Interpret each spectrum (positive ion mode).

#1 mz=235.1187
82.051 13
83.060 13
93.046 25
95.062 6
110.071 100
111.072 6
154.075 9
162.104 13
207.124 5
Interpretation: Level 3: C11H14N4O2 | [M+H]+ | Cyclo(his-pro) or isomer | O=C1NC(Cc2cnc[nH]2)C(=O)N2CCCC12. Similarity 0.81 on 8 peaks. RT 0.3 min.
Peak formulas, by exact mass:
- 207.124 = C10H15N4O+
- 110.071 = C5H8N3+
- 95.062 = C5H7N2+
- 93.046 = C5H5N2+
- 83.060 = C4H7N2+

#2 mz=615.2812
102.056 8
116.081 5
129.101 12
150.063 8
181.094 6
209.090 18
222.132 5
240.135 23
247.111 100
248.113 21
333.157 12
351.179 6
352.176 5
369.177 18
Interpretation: Ion C26H43N6O9S+, likely [M+H]+ of C26H42N6O9S; structure open. (p = 0.90). RT 1.9 min.
Peak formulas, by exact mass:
- 240.135 = C11H18N3O3+
- 181.094 = C4H13N4O4+
- 116.081 = C4H10N3O+
- 102.056 = C4H8NO2+

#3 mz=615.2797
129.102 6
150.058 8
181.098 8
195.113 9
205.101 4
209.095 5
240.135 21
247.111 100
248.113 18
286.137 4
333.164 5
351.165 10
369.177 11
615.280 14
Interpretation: Ion C26H43N6O9S+, likely [M+H]+ of C26H42N6O9S; structure open. (p = 0.91). RT 2.1 min.
Candidates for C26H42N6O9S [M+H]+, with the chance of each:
- CSCCC(NC(=O)C1CCCN1C(=O)C(CCC(=O)O)NC(=O)C(CCCCN)NC(=O)C1CCC(=O)N1)C(=O)O (in silico) (23%)
- none of these (77%)
Peak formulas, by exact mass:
- 615.280 = precursor
- 195.113 = C10H15N2O2+
- 181.098 = C9H13N2O2+
- 150.058 = C5H12NO2S+
- 129.102 = C6H13N2O+

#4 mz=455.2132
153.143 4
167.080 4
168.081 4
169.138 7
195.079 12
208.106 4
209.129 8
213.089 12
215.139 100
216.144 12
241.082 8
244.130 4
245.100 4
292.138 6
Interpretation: Ion C20H31N4O8+, likely [M+H]+ of C20H30N4O8; structure open. Class: Polypeptides. (p = 0.93). RT 2.4 min.
Candidates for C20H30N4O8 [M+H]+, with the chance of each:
- CC(C)C(NC(=O)C1CCCN1C(=O)C(CCC(=O)O)NC(=O)C1CCC(=O)N1)C(=O)O (in silico) (22%)
- none of these (78%)
Peak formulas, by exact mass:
- 292.138 = C12H22NO7+
- 241.082 = C10H13N2O5+
- 215.139 = C10H19N2O3+
- 209.129 = C11H17N2O2+
- 195.079 = C14H11O+
- 168.081 = C12H10N+
- 167.080 = C8H11N2O2+

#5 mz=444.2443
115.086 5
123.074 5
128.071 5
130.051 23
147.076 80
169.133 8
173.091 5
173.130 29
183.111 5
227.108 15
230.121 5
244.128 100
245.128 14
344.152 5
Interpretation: Ion C19H34N5O7+, likely [M+H]+ of C19H33N5O7; structure open. (p = 0.96). RT 1.1 min.
Candidates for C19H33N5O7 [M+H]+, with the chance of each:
- CCC(C)C(NC(=O)C(N)CO)C(=O)N1CCCC1C(=O)NC(CCC(N)=O)C(=O)O (in silico) (13%)
- CC(C)CC(NC(=O)C(N)CO)C(=O)N1CCCC1C(=O)NC(CCC(N)=O)C(=O)O (in silico) (6%)
- none of these (81%)
Peak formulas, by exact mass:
- 227.108 = C15H15O2+
- 173.130 = C8H17N2O2+
- 173.091 = C7H13N2O3+
- 169.133 = C9H17N2O+
- 147.076 = C5H11N2O3+
- 130.051 = C5H8NO3+
- 128.071 = C6H10NO2+
- 115.086 = C5H11N2O+

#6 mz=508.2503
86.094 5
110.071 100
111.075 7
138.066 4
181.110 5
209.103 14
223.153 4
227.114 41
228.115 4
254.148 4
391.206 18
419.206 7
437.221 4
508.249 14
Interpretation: Ion C22H34N7O7+, likely [M+H]+ of C22H33N7O7; structure open. Class: Polypeptides. (p = 0.94). RT 2.3 min.
Candidates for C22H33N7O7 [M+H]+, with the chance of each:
- CCC(C)C(NC(=O)CNC(=O)C1CCC(=O)N1)C(=O)NC(Cc1cnc[nH]1)C(=O)NC(C)C(=O)O (in silico) (21%)
- none of these (79%)
Peak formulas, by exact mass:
- 508.249 = precursor
- 138.066 = C6H8N3O+
- 110.071 = C5H8N3+

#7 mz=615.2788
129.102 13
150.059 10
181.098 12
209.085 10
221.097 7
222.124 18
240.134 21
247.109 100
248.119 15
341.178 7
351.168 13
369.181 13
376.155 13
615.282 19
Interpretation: Ion C26H43N6O9S+, likely [M+H]+ of C26H42N6O9S; structure open. (p = 0.95). RT 1.9 min.
Candidates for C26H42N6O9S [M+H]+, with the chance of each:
- CSCCC(NC(=O)C1CCCN1C(=O)C(CCC(=O)O)NC(=O)C(CCCCN)NC(=O)C1CCC(=O)N1)C(=O)O (in silico) (21%)
- none of these (79%)
Peak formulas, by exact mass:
- 615.282 = precursor
- 240.134 = C11H18N3O3+
- 222.124 = C11H16N3O2+
- 181.098 = C9H13N2O2+
- 150.059 = C5H12NO2S+
- 129.102 = C6H13N2O+

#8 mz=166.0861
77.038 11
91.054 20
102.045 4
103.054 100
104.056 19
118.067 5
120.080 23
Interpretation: Formula C9H11NO2, ion [M+H]+. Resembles Phenylalanine (NC(Cc1ccccc1)C(=O)O) but not peak for peak; possibly an isomer. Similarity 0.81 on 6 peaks. RT 0.5 min.
Peak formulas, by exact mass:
- 120.080 = C8H10N+
- 103.054 = C8H7+
- 91.054 = C7H7+
- 77.038 = C6H5+

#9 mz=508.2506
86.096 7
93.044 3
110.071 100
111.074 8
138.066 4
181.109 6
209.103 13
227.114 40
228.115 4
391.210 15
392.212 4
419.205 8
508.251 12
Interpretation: Ion C22H34N7O7+, likely [M+H]+ of C22H33N7O7; structure open. (p = 0.94). RT 2.3 min.
Candidates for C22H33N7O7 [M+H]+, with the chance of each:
- CCC(C)C(NC(=O)CNC(=O)C1CCC(=O)N1)C(=O)NC(Cc1cnc[nH]1)C(=O)NC(C)C(=O)O (in silico) (21%)
- none of these (79%)
Peak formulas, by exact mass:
- 508.251 = precursor
- 419.205 = C19H27N6O5+
- 391.210 = C18H27N6O4+
- 181.109 = C8H13N4O+
- 138.066 = C6H8N3O+
- 110.071 = C5H8N3+
- 86.096 = C5H12N+

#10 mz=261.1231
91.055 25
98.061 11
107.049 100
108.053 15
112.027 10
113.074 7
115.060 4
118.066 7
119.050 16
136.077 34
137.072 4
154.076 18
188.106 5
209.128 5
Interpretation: [M+H]+ of C14H16N2O3. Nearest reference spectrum cyclo(tyrosyl-prolyl), c1(CC2N=C(O)C3CCCN3C2=O)ccc(O)cc1; the fit is partial, so an isomer is as likely. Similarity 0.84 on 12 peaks. RT 1.7 min.
Peak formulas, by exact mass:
- 188.106 = C12H14NO+
- 137.072 = C7H9N2O+
- 136.077 = C8H10NO+
- 119.050 = C8H7O+
- 118.066 = C8H8N+
- 107.049 = C7H7O+
- 98.061 = C5H8NO+
- 91.055 = C7H7+

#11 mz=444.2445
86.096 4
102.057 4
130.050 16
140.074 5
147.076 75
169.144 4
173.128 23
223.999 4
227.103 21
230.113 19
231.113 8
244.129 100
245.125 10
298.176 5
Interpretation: Ion C19H34N5O7+, likely [M+H]+ of C19H33N5O7; structure open. (p = 0.97). RT 1.1 min.
Candidates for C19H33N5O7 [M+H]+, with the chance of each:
- CCC(C)C(NC(=O)C(N)CO)C(=O)N1CCCC1C(=O)NC(CCC(N)=O)C(=O)O (in silico) (13%)
- CC(C)CC(NC(=O)C(N)CO)C(=O)N1CCCC1C(=O)NC(CCC(N)=O)C(=O)O (in silico) (6%)
- none of these (81%)
Peak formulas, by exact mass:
- 298.176 = C14H24N3O4+
- 245.125 = C9H17N4O4+
- 244.129 = C10H18N3O4+
- 230.113 = C9H16N3O4+
- 227.103 = C10H15N2O4+
- 173.128 = C8H17N2O2+
- 147.076 = C5H11N2O3+
- 130.050 = C5H8NO3+
- 102.057 = C4H8NO2+
- 86.096 = C5H12N+

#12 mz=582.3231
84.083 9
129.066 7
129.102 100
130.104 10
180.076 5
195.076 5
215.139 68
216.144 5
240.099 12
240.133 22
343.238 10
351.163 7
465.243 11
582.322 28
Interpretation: Ion C26H44N7O8+, likely [M+H]+ of C26H43N7O8; structure open. (p = 0.97). RT 0.9 min.
Peak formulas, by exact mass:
- 582.322 = precursor
- 343.238 = C21H31N2O2+
- 215.139 = C10H19N2O3+
- 195.076 = C9H11N2O3+
- 180.076 = C8H10N3O2+
- 129.102 = C6H13N2O+
- 129.066 = C5H9N2O2+

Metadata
Mass spectrometer: maXis
Treatment: Tyrosocholic acid
Setting: bioreactor
Time: 12 h
Title: Bile Acid Bioreactor Samples
Tags: Bile Acids
Repository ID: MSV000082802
